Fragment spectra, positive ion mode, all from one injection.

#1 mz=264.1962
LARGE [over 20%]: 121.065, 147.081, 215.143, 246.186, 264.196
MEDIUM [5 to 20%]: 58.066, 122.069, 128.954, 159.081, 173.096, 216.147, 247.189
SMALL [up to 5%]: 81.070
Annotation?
Level 3: C16H25NO2 | [M+H]+ | N-Desmethylvenlafaxine or isomer | CNCC(c1ccc(OC)cc1)C1(O)CCCCC1. It comes off at 3.0 min.
Fragment ions: 264.196: C16H26NO2+ (precursor); 246.186: C16H24NO+ (H2O lost); 215.143: C15H19O+ (CH7NO lost); 147.081: C10H11O+; 121.065: C8H9O+

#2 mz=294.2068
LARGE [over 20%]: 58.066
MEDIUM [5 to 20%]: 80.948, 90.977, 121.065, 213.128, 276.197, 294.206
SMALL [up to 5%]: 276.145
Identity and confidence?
Likely formula C17H27NO3 ([M+H]+, ion C17H28NO3+). Class: Phenol ethers. Estimated probability 0.99. It comes off at 0.7 min.
Fragment ions: 294.206: C17H28NO3+ (precursor); 276.197: C17H26NO2+ (H2O lost); 213.128: C15H17O+ (C2H11NO2 lost); 121.065: C8H9O+; 58.066: C3H8N+
Possible structures for C17H27NO3 [M+H]+ (probability): COc1ccc(C(CN(C)C)C2(O)CCCC(O)C2)cc1: 5%; Venlafaxine N-Oxide, COc1ccc(C(C[N+](C)(C)[O-])C2(O)CCCCC2)cc1: 4%; CC1=C2CCC(C)(O)C2C2OC(=O)C(CN(C)C)C2CC1: 3%; other: 88%

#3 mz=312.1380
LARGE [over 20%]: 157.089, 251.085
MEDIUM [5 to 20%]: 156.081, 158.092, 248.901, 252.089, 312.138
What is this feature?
Likely formula C14H21N3O3S ([M+H]+, ion C14H22N3O3S+). Estimated probability 0.93. It comes off at 2.3 min.
Fragment ions: 312.138: C14H22N3O3S+ (precursor); 251.085: C12H15N2O2S+ (C2H7NO lost); 157.089: C11H11N+•; 156.081: C11H10N+
Possible structures for C14H21N3O3S [M+H]+ (probability): CNS(=O)(=O)Cc1ccc2[nH]cc(CC[N+](C)(C)[O-])c2c1: 48%; other: 52%

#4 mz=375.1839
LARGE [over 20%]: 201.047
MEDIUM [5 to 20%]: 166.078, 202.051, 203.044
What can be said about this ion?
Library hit: Hydroxyzine; C21H27ClN2O2; [M+H]+; OCCOCCN1CCN(C(c2ccccc2)c2ccc(Cl)cc2)CC1. Belongs to Benzene and substituted derivatives. It comes off at 3.8 min.
Fragment ions: 201.047: C13H10Cl+ from *C(c1ccccc1)c1ccc(Cl)cc1

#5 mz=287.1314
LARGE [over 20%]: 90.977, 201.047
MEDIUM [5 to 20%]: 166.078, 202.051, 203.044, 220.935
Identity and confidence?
C17H19ClN2, seen as [M+H]+; assigned to 1-[(4-Chlorophenyl)phenylmethyl]piperazine, Clc1ccc(C(c2ccccc2)N2CCNCC2)cc1. Estimated probability 0.97. It comes off at 3.7 min.
Fragment ions: 201.047: C13H10Cl+ from *C(c1ccccc1)c1ccc(Cl)cc1
Possible structures for C17H19ClN2 [M+H]+ (probability): 1-[(4-Chlorophenyl)phenylmethyl]piperazine, Clc1ccc(C(c2ccccc2)N2CCNCC2)cc1: 97%; other: 3%

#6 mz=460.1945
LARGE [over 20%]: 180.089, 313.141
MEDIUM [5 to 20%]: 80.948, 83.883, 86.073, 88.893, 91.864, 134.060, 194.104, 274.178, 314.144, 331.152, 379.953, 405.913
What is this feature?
C20H25N7O6, seen as [M+H]+; assigned to 5-methyltetrahydrofolic acid, CN1c2c(nc(N)[nH]c2=O)NCC1CNc1ccc(C(=O)NC(CCC(=O)O)C(=O)O)cc1. Class: Pteridines and derivatives. Estimated probability 0.92. It comes off at 0.7 min.
Fragment ions: 331.152: C15H19N6O3+; 313.141: C15H17N6O2+ from *C(=O)c1ccc(NCC2CNc3nc(N)[nH]c(=O)c3N2C)cc1; 274.178: C13H20N7+; 194.104: C8H12N5O+ from *CC1CNc2nc(N)[nH]c(=O)c2N1C; 180.089: C7H10N5O+ from *C1CNc2nc(N)[nH]c(=O)c2N1C; 134.060: C8H8NO+
Possible structures for C20H25N7O6 [M+H]+ (probability): 5-methyltetrahydrofolic acid, CN1c2c(nc(N)[nH]c2=O)NCC1CNc1ccc(C(=O)NC(CCC(=O)O)C(=O)O)cc1: 92%; other: 8%

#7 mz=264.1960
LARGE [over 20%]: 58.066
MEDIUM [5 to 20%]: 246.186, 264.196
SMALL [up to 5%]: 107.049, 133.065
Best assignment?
Level 2: Desvenlafaxine | C16H25NO2 | [M+H]+ | CN(C)CC(c1ccc(O)cc1)C1(O)CCCCC1 Isomers are not excluded. Belongs to Organic oxygen compounds / Organooxygen compounds. It comes off at 2.5 min.
Fragment ions: 264.196: C16H26NO2+ (precursor); 246.186: C16H24NO+ (H2O lost); 133.065: C9H9O+; 107.049: C7H7O+; 58.066: C3H8N+ dimethyliminium

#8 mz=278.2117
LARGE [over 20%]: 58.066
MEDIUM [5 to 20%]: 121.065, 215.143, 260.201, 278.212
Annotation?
[M+H]+, C17H27NO2, COc1ccc(C(CN(C)C)C2(O)CCCCC2)cc1, Venlafaxine [level 2] The isomer Zenidolol (Cc1ccc(OCC(O)C(C)NC(C)C)c2c1CCC2) fits about as well. Compound class: Benzenoids > Phenol ethers. It comes off at 3.1 min.
Fragment ions: 278.212: C17H28NO2+ (precursor); 260.201: C17H26NO+ (H2O lost); 215.143: C15H19O+ (C2H9NO lost); 121.065: C8H9O+; 58.066: C3H8N+

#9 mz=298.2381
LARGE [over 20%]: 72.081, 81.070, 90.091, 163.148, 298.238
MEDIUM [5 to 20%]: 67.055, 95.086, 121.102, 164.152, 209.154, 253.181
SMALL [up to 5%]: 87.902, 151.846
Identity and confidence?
Likely formula C17H31NO3 ([M+H]+, ion C17H32NO3+). Estimated probability 0.86. It comes off at 3.1 min.
Fragment ions: 298.238: C17H32NO3+ (precursor); 253.181: C15H25O3+ (C2H7N lost); 209.154: C13H21O2+ (C4H11NO lost); 163.148: C12H19+; 121.102: C9H13+; 95.086: C7H11+; 90.091: C4H12NO+; 81.070: C6H9+; 72.081: C4H10N+; 67.055: C5H7+

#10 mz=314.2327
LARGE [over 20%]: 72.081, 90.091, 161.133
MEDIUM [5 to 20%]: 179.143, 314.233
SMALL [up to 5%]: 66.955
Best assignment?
Composition C17H32NO4+; not identified further. Estimated probability 1.00. It comes off at 1.0 min.
Fragment ions: 314.233: C17H32NO4+ (precursor); 179.143: C12H19O+; 161.133: C12H17+; 90.091: C4H12NO+; 72.081: C4H10N+

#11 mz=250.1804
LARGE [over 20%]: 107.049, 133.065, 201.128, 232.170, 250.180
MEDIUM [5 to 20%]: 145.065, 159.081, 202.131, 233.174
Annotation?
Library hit: N,O-Didesvenlafaxine; C15H23NO2; [M+H]+; CNCC(c1ccc(O)cc1)C1(O)CCCCC1. Class: Organooxygen compounds. It comes off at 2.5 min.
Fragment ions: 250.180: C15H24NO2+ (precursor); 232.170: C15H22NO+ (H2O lost); 201.128: C14H17O+ (CH7NO lost); 133.065: C9H9O+; 107.049: C7H7O+

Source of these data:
Sample origin: Homo sapiens
Instrument: Q Exactive
Material: serum
Data set: U19 T1000 Serum Untargeted Metabolomics
Tags: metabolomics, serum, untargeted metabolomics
